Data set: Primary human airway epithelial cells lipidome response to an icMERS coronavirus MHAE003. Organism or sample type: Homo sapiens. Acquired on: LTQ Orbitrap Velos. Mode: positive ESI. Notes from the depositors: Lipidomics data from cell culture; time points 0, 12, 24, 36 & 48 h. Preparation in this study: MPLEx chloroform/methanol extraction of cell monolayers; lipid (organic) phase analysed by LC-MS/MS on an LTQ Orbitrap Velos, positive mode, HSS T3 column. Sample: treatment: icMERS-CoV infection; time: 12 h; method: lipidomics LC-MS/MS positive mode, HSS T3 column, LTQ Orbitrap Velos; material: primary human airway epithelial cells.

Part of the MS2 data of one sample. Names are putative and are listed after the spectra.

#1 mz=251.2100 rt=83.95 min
251.212,100.0 <C15H27N2O+ (precursor)>|241.987,3.7|234.185,1.3 <C15H24NO+ loss of NH3>|233.186,1.2|209.164,1.0 <C12H21N2O+ loss of C3H6>|209.052,1.2|194.173,2.1|194.153,10.3 <C12H20NO+ loss of C3H7N>|194.117,1.6|193.169,3.3 <C12H21N2+ loss of C3H6O>|193.132,1.5 <C11H17N2O+ loss of C4H10>|192.137,1.1 <C12H18NO+ loss of C3H9N>|191.154,5.3 <C12H19N2+ loss of C3H8O>|180.138,2.0 <C11H18NO+ loss of C4H9N>|179.153,2.1 <C11H19N2+ loss of C4H8O>|169.133,3.0 <C9H17N2O+ loss of C6H10>|154.122,16.1 <C9H16NO+ loss of C6H11N>|153.138,3.3 <C9H17N2+ loss of C6H10O>|152.106,3.2 <C9H14NO+ loss of C6H13N>|139.123,3.9 <C8H15N2+ loss of C7H12O>|138.127,3.1 <C9H16N+ loss of C6H11NO>|137.096,1.2 <C9H13O+ loss of C6H14N2>|124.112,1.4 <C8H14N+ loss of C7H13NO>|113.107,1.3 <C6H13N2+ loss of C9H14O>|112.112,1.1 <C7H14N+ loss of C8H13NO>|107.967,1.4|98.096,14.9 <C6H12N+ loss of C9H15NO>|95.085,1.2 <C7H11+ loss of C8H16N2O>
#2 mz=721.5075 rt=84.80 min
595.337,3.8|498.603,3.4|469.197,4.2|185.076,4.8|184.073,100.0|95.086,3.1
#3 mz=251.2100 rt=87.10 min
251.212,100.0 <C15H27N2O+ (precursor)>|241.987,6.4|234.185,2.1 <C15H24NO+ loss of NH3>|233.203,2.6|195.149,1.8 <C11H19N2O+ loss of C4H8>|194.174,3.0|194.154,13.5 <C12H20NO+ loss of C3H7N>|194.116,1.9|193.169,5.3 <C12H21N2+ loss of C3H6O>|193.131,2.0|192.139,1.8 <C12H18NO+ loss of C3H9N>|191.154,6.3 <C12H19N2+ loss of C3H8O>|180.138,3.5 <C11H18NO+ loss of C4H9N>|169.133,3.2 <C9H17N2O+ loss of C6H10>|154.122,18.5 <C9H16NO+ loss of C6H11N>|153.138,4.8 <C9H17N2+ loss of C6H10O>|153.070,2.1|152.107,5.7 <C9H14NO+ loss of C6H13N>|139.123,4.8 <C8H15N2+ loss of C7H12O>|138.127,5.4 <C9H16N+ loss of C6H11NO>|137.096,2.7 <C9H13O+ loss of C6H14N2>|136.112,2.7 <C9H14N+ loss of C6H13NO>|134.096,2.0 <C9H12N+ loss of C6H15NO>|124.112,2.8 <C8H14N+ loss of C7H13NO>|113.107,2.1 <C6H13N2+ loss of C9H14O>|112.112,2.2 <C7H14N+ loss of C8H13NO>|98.096,27.1 <C6H12N+ loss of C9H15NO>|95.086,2.0 <C7H11+ loss of C8H16N2O>
#4 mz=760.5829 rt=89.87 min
743.839,10.6|743.097,7.9|742.374,8.4|725.695,3.2|702.903,3.7|701.150,3.5|700.403,9.3|675.873,3.2|524.745,8.2|505.319,12.1|504.335,9.3|503.364,7.3|429.255,5.6|283.166,3.6|282.218,5.0 <C13H33NO3P+>|281.100,9.1|184.071,100.0

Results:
1 (251.2100): Formula C15H26N2O ([M+H]+), rings plus double bonds: 4. No structure assigned.
2 (721.5075): No confident match or formula.
3 (251.2100): Formula C15H26N2O ([M+H]+), rings plus double bonds: 4. No structure assigned.
4 (760.5829): phosphatidylcholine; PC 34:1; C42H82NO8P; [M+H]+.
